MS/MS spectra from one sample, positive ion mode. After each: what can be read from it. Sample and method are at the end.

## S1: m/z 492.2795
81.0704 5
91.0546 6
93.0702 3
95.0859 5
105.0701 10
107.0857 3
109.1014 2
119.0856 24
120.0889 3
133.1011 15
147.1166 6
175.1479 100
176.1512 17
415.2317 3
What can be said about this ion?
Likely formula C23H38O10 ([M+NH4]+, ion C23H42NO10+). Estimated probability 0.95. Retention 5.0 min.
Assigned peaks: m/z 175.1479 C13H19+ | m/z 147.1166 C11H15+ | m/z 119.0856 C9H11+ | m/z 105.0701 C8H9+ | m/z 95.0859 C7H11+ | m/z 91.0546 C7H7+ | m/z 81.0704 C6H9+

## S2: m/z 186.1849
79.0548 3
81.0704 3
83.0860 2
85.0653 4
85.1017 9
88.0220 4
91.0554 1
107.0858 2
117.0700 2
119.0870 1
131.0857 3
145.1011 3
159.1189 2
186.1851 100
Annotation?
The ion is C11H24NO+. Estimated probability 0.99. Retention 5.0 min.
Assigned peaks: m/z 186.1851 precursor | m/z 85.1017 C6H13+ | m/z 85.0653 C5H9O+ | m/z 83.0860 C6H11+ | m/z 81.0704 C6H9+ | m/z 79.0548 C6H7+

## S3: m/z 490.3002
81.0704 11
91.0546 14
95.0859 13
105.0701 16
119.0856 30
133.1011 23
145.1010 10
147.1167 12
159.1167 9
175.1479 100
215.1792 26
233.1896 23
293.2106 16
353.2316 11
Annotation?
Likely formula C24H40O9 ([M+NH4]+, ion C24H44NO9+). Estimated probability 0.95. Retention 5.1 min.
Assigned peaks: m/z 353.2316 C20H33O5+ | m/z 293.2106 C18H29O3+ | m/z 233.1896 C16H25O+ | m/z 215.1792 C16H23+ | m/z 175.1479 C13H19+ | m/z 159.1167 C12H15+ | m/z 147.1167 C11H15+ | m/z 145.1010 C11H13+ | m/z 119.0856 C9H11+ | m/z 105.0701 C8H9+ | m/z 95.0859 C7H11+ | m/z 91.0546 C7H7+ | m/z 81.0704 C6H9+

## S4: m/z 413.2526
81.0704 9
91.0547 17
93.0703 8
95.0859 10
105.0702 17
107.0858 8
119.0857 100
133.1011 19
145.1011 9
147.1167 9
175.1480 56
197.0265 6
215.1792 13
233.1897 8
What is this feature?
Likely formula C22H36O7 ([M+H]+, ion C22H37O7+). Estimated probability 0.82. Retention 5.1 min.
Assigned peaks: m/z 233.1897 C16H25O+ | m/z 215.1792 C16H23+ | m/z 175.1480 C13H19+ | m/z 147.1167 C11H15+ | m/z 145.1011 C11H13+ | m/z 119.0857 C9H11+ | m/z 107.0858 C8H11+ | m/z 105.0702 C8H9+ | m/z 95.0859 C7H11+ | m/z 93.0703 C7H9+ | m/z 91.0547 C7H7+ | m/z 81.0704 C6H9+

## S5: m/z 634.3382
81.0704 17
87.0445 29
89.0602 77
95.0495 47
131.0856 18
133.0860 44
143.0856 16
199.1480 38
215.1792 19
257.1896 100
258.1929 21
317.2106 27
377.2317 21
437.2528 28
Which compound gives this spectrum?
Likely formula C30H48O13 ([M+NH4]+, ion C30H52NO13+). Estimated probability 0.94. Retention 5.1 min.
Assigned peaks: m/z 437.2528 C24H37O7+ | m/z 377.2317 C22H33O5+ | m/z 317.2106 C20H29O3+ | m/z 257.1896 C18H25O+ | m/z 215.1792 C16H23+ | m/z 199.1480 C15H19+ | m/z 143.0856 C11H11+ | m/z 131.0856 C10H11+ | m/z 95.0495 C6H7O+ | m/z 89.0602 C4H9O2+ | m/z 87.0445 C4H7O2+ | m/z 81.0704 C6H9+

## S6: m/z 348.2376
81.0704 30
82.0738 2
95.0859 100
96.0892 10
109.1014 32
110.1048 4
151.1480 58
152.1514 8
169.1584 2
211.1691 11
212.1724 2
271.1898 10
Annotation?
Likely formula C17H30O6 ([M+NH4]+, ion C17H34NO6+). Estimated probability 0.99. Retention 5.1 min.
Chance of each structure for C17H30O6 [M+NH4]+: (3,7-diacetyloxy-2,8-dimethylnonan-5-yl) acetate, CC(=O)OC(CC(OC(C)=O)C(C)C)CC(OC(C)=O)C(C)C, p=0.11 | 2,2-bis(acetyloxymethyl)nonyl acetate, CCCCCCCC(COC(C)=O)(COC(C)=O)COC(C)=O, p=0.04 | not listed, p=0.85
Assigned peaks: m/z 271.1898 C15H27O4+ (C2H7NO2 lost) | m/z 211.1691 C13H23O2+ | m/z 151.1480 C11H19+ | m/z 109.1014 C8H13+ | m/z 95.0859 C7H11+ | m/z 81.0704 C6H9+

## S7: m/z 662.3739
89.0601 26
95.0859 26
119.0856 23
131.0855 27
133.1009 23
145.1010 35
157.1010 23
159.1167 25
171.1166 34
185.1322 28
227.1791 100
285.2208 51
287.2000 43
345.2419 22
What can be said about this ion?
Likely formula C32H52O13 ([M+NH4]+, ion C32H56NO13+). Estimated probability 0.90. Retention 5.1 min.
Assigned peaks: m/z 345.2419 C22H33O3+ | m/z 287.2000 C19H27O2+ | m/z 285.2208 C20H29O+ | m/z 227.1791 C17H23+ | m/z 185.1322 C14H17+ | m/z 171.1166 C13H15+ | m/z 159.1167 C12H15+ | m/z 157.1010 C12H13+ | m/z 145.1010 C11H13+ | m/z 131.0855 C10H11+ | m/z 119.0856 C9H11+ | m/z 95.0859 C7H11+ | m/z 89.0601 C4H9O2+

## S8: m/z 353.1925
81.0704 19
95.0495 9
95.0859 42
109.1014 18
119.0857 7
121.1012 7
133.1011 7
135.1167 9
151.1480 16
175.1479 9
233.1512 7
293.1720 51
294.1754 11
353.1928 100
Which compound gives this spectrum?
Likely formula C17H30O6 ([M+Na]+, ion C17H30NaO6+). Estimated probability 0.95. Retention 5.1 min.
Assigned peaks: m/z 353.1928 precursor | m/z 293.1720 C15H26NaO4+ (C2H4O2 lost) | m/z 233.1512 C13H22NaO2+ | m/z 175.1479 C13H19+ | m/z 151.1480 C11H19+ | m/z 135.1167 C10H15+ | m/z 121.1012 C9H13+ | m/z 119.0857 C9H11+ | m/z 109.1014 C8H13+ | m/z 95.0859 C7H11+ | m/z 95.0495 C6H7O+ | m/z 81.0704 C6H9+

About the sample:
Organism: Homo sapiens
MS platform: Q Exactive
Preparation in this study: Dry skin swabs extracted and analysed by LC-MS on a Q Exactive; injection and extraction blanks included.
Material: skin swab, left hip (dry swab)
Time: 0 days since placement
Clinical group: pre rupture
Dataset: Swabs from Forensics Body Decomposition Project
Tags: Corpse, Swab, Decomposition
